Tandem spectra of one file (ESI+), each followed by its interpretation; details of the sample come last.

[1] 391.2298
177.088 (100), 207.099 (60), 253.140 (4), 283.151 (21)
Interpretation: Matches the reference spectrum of Hexa(methoxymethyl)melamine. Formula C15H30N6O6, ion [M+H]+, structure COCN(COC)c1nc(N(COC)COC)nc(N(COC)COC)n1. Retention time: 415 s.
Assigned peaks: 207.099 C8H11N6O+; 177.088 C7H9N6+

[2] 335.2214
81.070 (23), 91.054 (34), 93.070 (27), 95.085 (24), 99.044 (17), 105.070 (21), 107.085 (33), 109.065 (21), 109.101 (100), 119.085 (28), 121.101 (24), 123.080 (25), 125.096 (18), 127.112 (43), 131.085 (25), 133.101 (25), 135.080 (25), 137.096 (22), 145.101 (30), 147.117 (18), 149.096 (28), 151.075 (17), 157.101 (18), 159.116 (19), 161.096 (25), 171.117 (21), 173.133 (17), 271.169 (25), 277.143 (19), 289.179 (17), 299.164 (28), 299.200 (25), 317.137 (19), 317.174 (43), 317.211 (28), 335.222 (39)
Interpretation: The ion is C20H31O4+. Estimated probability 1.00. Retention time: 410 s.
Assigned peaks: 335.222 precursor; 317.211 C20H29O3+; 299.200 C20H27O2+; 289.179 C18H25O3+; 277.143 C16H21O4+; 271.169 C18H23O2+; 173.133 C13H17+; 171.117 C13H15+; 161.096 C11H13O+; 157.101 C12H13+; 151.075 C9H11O2+; 149.096 C10H13O+; 137.096 C9H13O+; 135.080 C9H11O+; 131.085 C10H11+; 127.112 C8H15O+; 125.096 C8H13O+; 123.080 C8H11O+; 119.085 C9H11+; 109.101 C8H13+; 109.065 C7H9O+; 107.085 C8H11+; 105.070 C8H9+; 99.044 C5H7O2+; 95.085 C7H11+; 93.070 C7H9+; 91.054 C7H7+; 81.070 C6H9+

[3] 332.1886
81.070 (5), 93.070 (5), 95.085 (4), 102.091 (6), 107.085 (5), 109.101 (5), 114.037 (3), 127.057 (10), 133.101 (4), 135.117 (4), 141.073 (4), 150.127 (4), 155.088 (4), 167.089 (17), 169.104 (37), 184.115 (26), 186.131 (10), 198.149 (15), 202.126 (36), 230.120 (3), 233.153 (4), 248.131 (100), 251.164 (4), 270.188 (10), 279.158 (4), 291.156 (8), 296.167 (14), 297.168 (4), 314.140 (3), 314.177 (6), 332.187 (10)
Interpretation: Likely formula C16H29NO4S ([M+H]+, ion C16H30NO4S+). Estimated probability 0.90. Retention time: 409 s.
Assigned peaks: 332.187 precursor; 314.177 C16H28NO3S+; 296.167 C16H26NO2S+; 270.188 C15H28NOS+; 251.164 C15H23O3+; 248.131 C11H22NO3S+; 202.126 C10H20NOS+; 198.149 C11H20NO2+; 186.131 C10H20NS+; 184.115 C10H18NS+; 169.104 C10H17S+; 167.089 C10H15S+; 135.117 C10H15+; 127.057 C7H11S+; 109.101 C8H13+; 107.085 C8H11+; 102.091 C5H12NO+; 95.085 C7H11+; 93.070 C7H9+; 81.070 C6H9+

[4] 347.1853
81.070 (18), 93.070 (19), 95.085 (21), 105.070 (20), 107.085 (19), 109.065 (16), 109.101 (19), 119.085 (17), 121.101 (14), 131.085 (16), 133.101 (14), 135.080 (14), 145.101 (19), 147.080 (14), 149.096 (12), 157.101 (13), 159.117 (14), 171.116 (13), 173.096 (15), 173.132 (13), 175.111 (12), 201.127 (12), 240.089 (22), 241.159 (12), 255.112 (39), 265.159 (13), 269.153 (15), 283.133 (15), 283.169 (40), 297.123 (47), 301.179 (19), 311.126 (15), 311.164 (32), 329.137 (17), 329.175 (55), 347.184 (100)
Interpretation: The ion is C20H27O5+. Estimated probability 1.00. Retention time: 401 s.
Assigned peaks: 347.184 precursor; 329.175 C20H25O4+; 311.164 C20H23O3+; 301.179 C19H25O3+; 283.169 C19H23O2+; 283.133 C18H19O3+; 269.153 C18H21O2+; 265.159 C19H21O+; 241.159 C17H21O+; 201.127 C14H17O+; 175.111 C12H15O+; 173.132 C13H17+; 173.096 C12H13O+; 171.116 C13H15+; 157.101 C12H13+; 149.096 C10H13O+; 147.080 C10H11O+; 135.080 C9H11O+; 131.085 C10H11+; 119.085 C9H11+; 109.101 C8H13+; 109.065 C7H9O+; 107.085 C8H11+; 105.070 C8H9+; 95.085 C7H11+; 93.070 C7H9+; 81.070 C6H9+

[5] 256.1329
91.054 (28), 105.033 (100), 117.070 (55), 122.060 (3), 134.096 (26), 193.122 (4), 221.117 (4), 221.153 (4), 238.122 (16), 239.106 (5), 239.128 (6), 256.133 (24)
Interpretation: C16H17NO2, seen as [M+H]+. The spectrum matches N-Benzoyl-L-phenylalaninol, O=C(NC(CO)Cc1ccccc1)c1ccccc1 (MSI level 2). Compound class: Benzenoids / Benzene and substituted derivatives. Retention time: 403 s.
Assigned peaks: 256.133 precursor; 239.106 C16H15O2+; 238.122 C16H16NO+; 134.096 C9H12N+; 122.060 C7H8NO+ (piece *NC(=O)c1ccccc1); 117.070 C9H9+; 105.033 C7H5O+ benzoyl; 91.054 C7H7+ benzyl/tropylium

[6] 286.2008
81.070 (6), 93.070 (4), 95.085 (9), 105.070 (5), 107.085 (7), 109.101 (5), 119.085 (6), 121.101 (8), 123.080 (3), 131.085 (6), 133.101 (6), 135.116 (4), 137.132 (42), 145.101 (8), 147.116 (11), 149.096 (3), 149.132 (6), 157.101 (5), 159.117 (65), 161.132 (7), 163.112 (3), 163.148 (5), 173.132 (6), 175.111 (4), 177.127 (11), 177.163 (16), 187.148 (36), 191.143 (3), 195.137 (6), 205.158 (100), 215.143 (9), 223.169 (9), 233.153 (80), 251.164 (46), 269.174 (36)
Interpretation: Likely formula C15H24O4 ([M+NH4]+, ion C15H28NO4+). Class: Prenol lipids. Estimated probability 0.99. Retention time: 409 s.
Assigned peaks: 269.174 C15H25O4+; 251.164 C15H23O3+; 233.153 C15H21O2+; 223.169 C14H23O2+; 215.143 C15H19O+; 205.158 C14H21O+; 195.137 C12H19O2+; 187.148 C14H19+; 177.163 C13H21+; 177.127 C12H17O+; 173.132 C13H17+; 163.148 C12H19+; 161.132 C12H17+; 157.101 C12H13+; 149.132 C11H17+; 137.132 C10H17+; 131.085 C10H11+; 119.085 C9H11+; 109.101 C8H13+; 107.085 C8H11+; 105.070 C8H9+; 95.085 C7H11+; 81.070 C6H9+

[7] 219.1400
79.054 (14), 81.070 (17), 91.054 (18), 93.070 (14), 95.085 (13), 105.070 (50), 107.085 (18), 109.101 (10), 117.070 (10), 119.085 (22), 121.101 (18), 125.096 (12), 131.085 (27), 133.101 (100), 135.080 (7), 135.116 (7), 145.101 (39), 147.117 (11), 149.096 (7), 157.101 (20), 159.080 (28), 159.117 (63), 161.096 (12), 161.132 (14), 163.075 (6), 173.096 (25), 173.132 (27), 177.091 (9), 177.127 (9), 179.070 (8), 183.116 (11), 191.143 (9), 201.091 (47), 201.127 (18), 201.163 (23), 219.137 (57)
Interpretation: The ion is C14H19O2+. Estimated probability 0.92. Retention time: 416 s.
Assigned peaks: 219.137 precursor; 201.127 C14H17O+; 191.143 C13H19O+; 183.116 C14H15+; 177.127 C12H17O+; 177.091 C11H13O2+; 173.132 C13H17+; 173.096 C12H13O+; 163.075 C10H11O2+; 161.132 C12H17+; 161.096 C11H13O+; 159.080 C11H11O+; 157.101 C12H13+; 149.096 C10H13O+; 135.116 C10H15+; 135.080 C9H11O+; 131.085 C10H11+; 125.096 C8H13O+; 119.085 C9H11+; 117.070 C9H9+; 109.101 C8H13+; 107.085 C8H11+; 105.070 C8H9+; 95.085 C7H11+; 93.070 C7H9+; 91.054 C7H7+; 81.070 C6H9+; 79.054 C6H7+

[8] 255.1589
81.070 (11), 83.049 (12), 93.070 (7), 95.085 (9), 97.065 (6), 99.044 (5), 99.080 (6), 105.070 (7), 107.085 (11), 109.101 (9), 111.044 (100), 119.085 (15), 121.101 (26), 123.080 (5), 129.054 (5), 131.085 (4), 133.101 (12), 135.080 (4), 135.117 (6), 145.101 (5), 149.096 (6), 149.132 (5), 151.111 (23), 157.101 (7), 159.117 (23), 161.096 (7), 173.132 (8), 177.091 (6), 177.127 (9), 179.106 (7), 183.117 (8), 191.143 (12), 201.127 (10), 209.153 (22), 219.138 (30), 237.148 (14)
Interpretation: The ion is C14H23O4+. Estimated probability 1.00. Retention time: 413 s.
Assigned peaks: 237.148 C14H21O3+; 219.138 C14H19O2+; 209.153 C13H21O2+; 201.127 C14H17O+; 191.143 C13H19O+; 183.117 C14H15+; 179.106 C11H15O2+; 177.127 C12H17O+; 177.091 C11H13O2+; 173.132 C13H17+; 161.096 C11H13O+; 157.101 C12H13+; 151.111 C10H15O+; 149.132 C11H17+; 149.096 C10H13O+; 135.117 C10H15+; 131.085 C10H11+; 129.054 C6H9O3+; 123.080 C8H11O+; 119.085 C9H11+; 111.044 C6H7O2+; 109.101 C8H13+; 107.085 C8H11+; 105.070 C8H9+; 99.080 C6H11O+; 99.044 C5H7O2+; 97.065 C6H9O+; 95.085 C7H11+; 93.070 C7H9+; 83.049 C5H7O+; 81.070 C6H9+

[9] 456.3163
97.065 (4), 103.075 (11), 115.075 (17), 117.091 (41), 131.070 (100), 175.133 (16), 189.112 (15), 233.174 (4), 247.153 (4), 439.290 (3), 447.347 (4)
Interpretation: Likely formula C21H42O9 ([M+NH4]+, ion C21H46NO9+). Class: Organooxygen compounds. Estimated probability 0.96. Retention time: 418 s.
Possible structures for C21H42O9 [M+NH4]+ (probability): 0.19 CC(O)COC(C)COC(C)COC(C)COC(C)COC(C)COC(C)C(=O)O (in silico); 0.08 CC(O)COC(C)COC(C)COC(C)COC(C)COC(C)COCCC(=O)O; 0.73 none of these
Assigned peaks: 247.153 C12H23O5+; 233.174 C12H25O4+; 189.112 C9H17O4+; 175.133 C9H19O3+; 131.070 C6H11O3+; 117.091 C6H13O2+; 115.075 C6H11O2+; 103.075 C5H11O2+

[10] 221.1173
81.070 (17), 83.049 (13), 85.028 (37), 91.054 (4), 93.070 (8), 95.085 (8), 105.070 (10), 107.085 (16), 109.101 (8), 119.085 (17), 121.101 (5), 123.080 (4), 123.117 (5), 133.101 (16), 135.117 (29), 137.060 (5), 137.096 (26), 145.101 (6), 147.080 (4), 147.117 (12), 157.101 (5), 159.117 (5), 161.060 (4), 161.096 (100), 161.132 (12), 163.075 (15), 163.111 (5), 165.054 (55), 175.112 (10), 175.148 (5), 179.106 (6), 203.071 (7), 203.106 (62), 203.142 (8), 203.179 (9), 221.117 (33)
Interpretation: The ion is C13H17O3+. Estimated probability 1.00. Retention time: 392 s.
Assigned peaks: 221.117 precursor; 203.106 C13H15O2+; 179.106 C11H15O2+; 175.112 C12H15O+; 165.054 C9H9O3+; 163.111 C11H15O+; 163.075 C10H11O2+; 161.096 C11H13O+; 161.060 C10H9O2+; 157.101 C12H13+; 137.096 C9H13O+; 137.060 C8H9O2+; 135.117 C10H15+; 123.117 C9H15+; 119.085 C9H11+; 109.101 C8H13+; 107.085 C8H11+; 105.070 C8H9+; 95.085 C7H11+; 93.070 C7H9+; 85.028 C4H5O2+; 83.049 C5H7O+; 81.070 C6H9+

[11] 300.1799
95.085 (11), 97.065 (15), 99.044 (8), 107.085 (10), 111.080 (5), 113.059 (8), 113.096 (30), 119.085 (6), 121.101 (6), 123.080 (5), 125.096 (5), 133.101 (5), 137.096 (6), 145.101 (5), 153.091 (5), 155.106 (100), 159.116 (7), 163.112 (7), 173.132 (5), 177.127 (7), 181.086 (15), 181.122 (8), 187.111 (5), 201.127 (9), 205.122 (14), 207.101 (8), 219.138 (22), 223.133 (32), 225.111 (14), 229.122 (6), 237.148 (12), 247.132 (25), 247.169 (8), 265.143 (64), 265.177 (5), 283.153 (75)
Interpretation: Likely formula C15H22O5 ([M+NH4]+, ion C15H26NO5+). Estimated probability 0.98. Retention time: 388 s.
Assigned peaks: 283.153 C15H23O5+; 265.143 C15H21O4+; 247.132 C15H19O3+; 237.148 C14H21O3+; 229.122 C15H17O2+; 225.111 C12H17O4+; 223.133 C13H19O3+; 219.138 C14H19O2+; 207.101 C12H15O3+; 205.122 C13H17O2+; 201.127 C14H17O+; 187.111 C13H15O+; 181.122 C11H17O2+; 181.086 C10H13O3+; 177.127 C12H17O+; 173.132 C13H17+; 163.112 C11H15O+; 155.106 C9H15O2+; 153.091 C9H13O2+; 137.096 C9H13O+; 125.096 C8H13O+; 123.080 C8H11O+; 119.085 C9H11+; 113.096 C7H13O+; 113.059 C6H9O2+; 111.080 C7H11O+; 107.085 C8H11+; 99.044 C5H7O2+; 97.065 C6H9O+; 95.085 C7H11+

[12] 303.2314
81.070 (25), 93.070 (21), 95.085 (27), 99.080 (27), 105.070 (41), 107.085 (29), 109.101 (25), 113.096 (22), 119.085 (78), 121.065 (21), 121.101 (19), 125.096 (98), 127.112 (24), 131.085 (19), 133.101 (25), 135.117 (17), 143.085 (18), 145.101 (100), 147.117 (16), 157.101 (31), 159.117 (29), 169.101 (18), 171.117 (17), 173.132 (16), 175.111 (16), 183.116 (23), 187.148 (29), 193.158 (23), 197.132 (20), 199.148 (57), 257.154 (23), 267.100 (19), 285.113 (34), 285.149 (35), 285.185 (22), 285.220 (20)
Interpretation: The ion is C20H31O2+. Estimated probability 1.00. Retention time: 389 s.
Assigned peaks: 285.220 C20H29O+; 199.148 C15H19+; 193.158 C13H21O+; 187.148 C14H19+; 175.111 C12H15O+; 173.132 C13H17+; 171.117 C13H15+; 157.101 C12H13+; 143.085 C11H11+; 135.117 C10H15+; 131.085 C10H11+; 127.112 C8H15O+; 125.096 C8H13O+; 121.065 C8H9O+; 119.085 C9H11+; 113.096 C7H13O+; 109.101 C8H13+; 107.085 C8H11+; 105.070 C8H9+; 99.080 C6H11O+; 95.085 C7H11+; 93.070 C7H9+; 81.070 C6H9+

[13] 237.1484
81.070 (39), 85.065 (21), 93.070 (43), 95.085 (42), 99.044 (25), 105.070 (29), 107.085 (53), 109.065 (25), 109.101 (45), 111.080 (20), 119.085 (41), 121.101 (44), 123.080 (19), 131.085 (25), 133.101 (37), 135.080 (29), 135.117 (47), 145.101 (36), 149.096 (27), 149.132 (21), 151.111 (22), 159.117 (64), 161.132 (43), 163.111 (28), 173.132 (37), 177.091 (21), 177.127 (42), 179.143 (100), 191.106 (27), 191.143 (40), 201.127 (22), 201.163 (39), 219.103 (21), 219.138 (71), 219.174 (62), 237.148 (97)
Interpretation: The ion is C14H21O3+. Estimated probability 1.00. Retention time: 399 s.
Assigned peaks: 237.148 precursor; 219.138 C14H19O2+; 201.127 C14H17O+; 191.143 C13H19O+; 191.106 C12H15O2+; 179.143 C12H19O+; 177.127 C12H17O+; 177.091 C11H13O2+; 173.132 C13H17+; 163.111 C11H15O+; 161.132 C12H17+; 151.111 C10H15O+; 149.132 C11H17+; 149.096 C10H13O+; 135.117 C10H15+; 135.080 C9H11O+; 131.085 C10H11+; 123.080 C8H11O+; 119.085 C9H11+; 111.080 C7H11O+; 109.101 C8H13+; 109.065 C7H9O+; 107.085 C8H11+; 105.070 C8H9+; 99.044 C5H7O2+; 95.085 C7H11+; 93.070 C7H9+; 85.065 C5H9O+; 81.070 C6H9+

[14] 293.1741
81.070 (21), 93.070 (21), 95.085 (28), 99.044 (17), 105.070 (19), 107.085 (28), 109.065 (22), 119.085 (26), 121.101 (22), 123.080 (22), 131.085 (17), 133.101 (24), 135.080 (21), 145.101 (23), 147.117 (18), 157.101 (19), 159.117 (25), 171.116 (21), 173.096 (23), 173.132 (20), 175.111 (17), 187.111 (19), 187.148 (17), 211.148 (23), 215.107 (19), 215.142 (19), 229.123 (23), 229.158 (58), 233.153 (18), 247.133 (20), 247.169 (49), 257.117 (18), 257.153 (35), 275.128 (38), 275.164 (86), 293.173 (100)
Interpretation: The ion is C17H25O4+. Estimated probability 0.99. Retention time: 404 s.
Assigned peaks: 293.173 precursor; 275.164 C17H23O3+; 257.153 C17H21O2+; 247.169 C16H23O2+; 247.133 C15H19O3+; 233.153 C15H21O2+; 229.158 C16H21O+; 215.142 C15H19O+; 215.107 C14H15O2+; 211.148 C16H19+; 187.148 C14H19+; 187.111 C13H15O+; 175.111 C12H15O+; 173.132 C13H17+; 173.096 C12H13O+; 171.116 C13H15+; 157.101 C12H13+; 135.080 C9H11O+; 131.085 C10H11+; 123.080 C8H11O+; 119.085 C9H11+; 109.065 C7H9O+; 107.085 C8H11+; 105.070 C8H9+; 99.044 C5H7O2+; 95.085 C7H11+; 93.070 C7H9+; 81.070 C6H9+

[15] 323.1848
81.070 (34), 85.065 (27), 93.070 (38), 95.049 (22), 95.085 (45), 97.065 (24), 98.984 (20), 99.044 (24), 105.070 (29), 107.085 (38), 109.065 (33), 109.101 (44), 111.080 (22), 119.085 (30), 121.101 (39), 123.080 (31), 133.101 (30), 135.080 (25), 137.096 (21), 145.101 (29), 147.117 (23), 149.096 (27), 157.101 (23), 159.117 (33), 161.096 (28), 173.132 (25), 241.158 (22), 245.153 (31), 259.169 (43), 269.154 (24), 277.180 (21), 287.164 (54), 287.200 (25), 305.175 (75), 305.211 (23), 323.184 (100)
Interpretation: Likely formula C18H26O5 ([M+H]+, ion C18H27O5+). Estimated probability 0.88. Retention time: 413 s.
Assigned peaks: 323.184 precursor; 305.175 C18H25O4+; 287.164 C18H23O3+; 277.180 C17H25O3+; 269.154 C18H21O2+; 259.169 C17H23O2+; 245.153 C16H21O2+; 241.158 C17H21O+; 173.132 C13H17+; 161.096 C11H13O+; 157.101 C12H13+; 149.096 C10H13O+; 137.096 C9H13O+; 135.080 C9H11O+; 123.080 C8H11O+; 119.085 C9H11+; 111.080 C7H11O+; 109.101 C8H13+; 109.065 C7H9O+; 107.085 C8H11+; 105.070 C8H9+; 99.044 C5H7O2+; 97.065 C6H9O+; 95.085 C7H11+; 95.049 C6H7O+; 93.070 C7H9+; 85.065 C5H9O+; 81.070 C6H9+

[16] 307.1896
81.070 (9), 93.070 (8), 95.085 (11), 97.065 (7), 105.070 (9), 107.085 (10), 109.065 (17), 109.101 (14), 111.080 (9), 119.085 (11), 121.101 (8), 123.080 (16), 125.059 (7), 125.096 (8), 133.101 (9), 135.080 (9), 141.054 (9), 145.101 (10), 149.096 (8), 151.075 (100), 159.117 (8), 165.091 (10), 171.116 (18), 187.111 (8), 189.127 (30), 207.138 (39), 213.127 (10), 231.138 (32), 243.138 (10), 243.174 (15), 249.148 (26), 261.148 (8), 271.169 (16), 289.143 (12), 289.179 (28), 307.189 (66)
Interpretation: The ion is C18H27O4+. Estimated probability 1.00. Retention time: 421 s.
Assigned peaks: 307.189 precursor; 289.179 C18H25O3+; 271.169 C18H23O2+; 261.148 C16H21O3+; 249.148 C15H21O3+; 243.174 C17H23O+; 243.138 C16H19O2+; 231.138 C15H19O2+; 213.127 C15H17O+; 207.138 C13H19O2+; 189.127 C13H17O+; 187.111 C13H15O+; 171.116 C13H15+; 165.091 C10H13O2+; 151.075 C9H11O2+; 149.096 C10H13O+; 141.054 C7H9O3+; 135.080 C9H11O+; 125.096 C8H13O+; 125.059 C7H9O2+; 123.080 C8H11O+; 119.085 C9H11+; 111.080 C7H11O+; 109.101 C8H13+; 109.065 C7H9O+; 107.085 C8H11+; 105.070 C8H9+; 97.065 C6H9O+; 95.085 C7H11+; 93.070 C7H9+; 81.070 C6H9+

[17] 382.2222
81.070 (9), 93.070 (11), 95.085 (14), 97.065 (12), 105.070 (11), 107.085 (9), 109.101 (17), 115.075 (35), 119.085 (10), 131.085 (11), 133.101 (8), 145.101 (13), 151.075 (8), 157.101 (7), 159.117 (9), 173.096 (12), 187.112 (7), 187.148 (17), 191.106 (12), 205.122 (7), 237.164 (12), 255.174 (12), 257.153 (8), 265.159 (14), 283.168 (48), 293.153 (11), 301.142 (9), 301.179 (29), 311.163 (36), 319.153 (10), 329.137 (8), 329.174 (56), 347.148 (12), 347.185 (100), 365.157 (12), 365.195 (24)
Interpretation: Likely formula C20H28O6 ([M+NH4]+, ion C20H32NO6+). Estimated probability 0.98. Retention time: 400 s.
Assigned peaks: 365.195 C20H29O6+; 347.185 C20H27O5+; 329.174 C20H25O4+; 319.153 C18H23O5+; 311.163 C20H23O3+; 301.179 C19H25O3+; 301.142 C18H21O4+; 293.153 C20H21O2+; 283.168 C19H23O2+; 265.159 C19H21O+; 257.153 C17H21O2+; 255.174 C18H23O+; 237.164 C18H21+; 205.122 C13H17O2+; 191.106 C12H15O2+; 187.148 C14H19+; 187.112 C13H15O+; 173.096 C12H13O+; 157.101 C12H13+; 151.075 C9H11O2+; 131.085 C10H11+; 119.085 C9H11+; 115.075 C6H11O2+; 109.101 C8H13+; 107.085 C8H11+; 105.070 C8H9+; 97.065 C6H9O+; 95.085 C7H11+; 93.070 C7H9+; 81.070 C6H9+

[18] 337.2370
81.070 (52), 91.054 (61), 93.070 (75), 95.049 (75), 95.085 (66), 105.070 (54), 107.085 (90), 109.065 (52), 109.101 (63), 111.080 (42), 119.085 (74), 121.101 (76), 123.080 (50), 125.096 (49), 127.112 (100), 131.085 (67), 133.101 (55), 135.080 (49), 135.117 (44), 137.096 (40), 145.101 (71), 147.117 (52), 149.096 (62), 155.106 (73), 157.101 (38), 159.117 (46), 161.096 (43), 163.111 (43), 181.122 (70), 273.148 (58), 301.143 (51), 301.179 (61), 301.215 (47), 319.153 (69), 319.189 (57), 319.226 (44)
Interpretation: Likely formula C20H32O4 ([M+H]+, ion C20H33O4+). Estimated probability 0.87. Retention time: 397 s.
Assigned peaks: 319.226 C20H31O3+; 301.215 C20H29O2+; 181.122 C11H17O2+; 163.111 C11H15O+; 161.096 C11H13O+; 157.101 C12H13+; 155.106 C9H15O2+; 149.096 C10H13O+; 137.096 C9H13O+; 135.117 C10H15+; 135.080 C9H11O+; 131.085 C10H11+; 127.112 C8H15O+; 125.096 C8H13O+; 123.080 C8H11O+; 119.085 C9H11+; 111.080 C7H11O+; 109.101 C8H13+; 109.065 C7H9O+; 107.085 C8H11+; 105.070 C8H9+; 95.085 C7H11+; 95.049 C6H7O+; 93.070 C7H9+; 91.054 C7H7+; 81.070 C6H9+
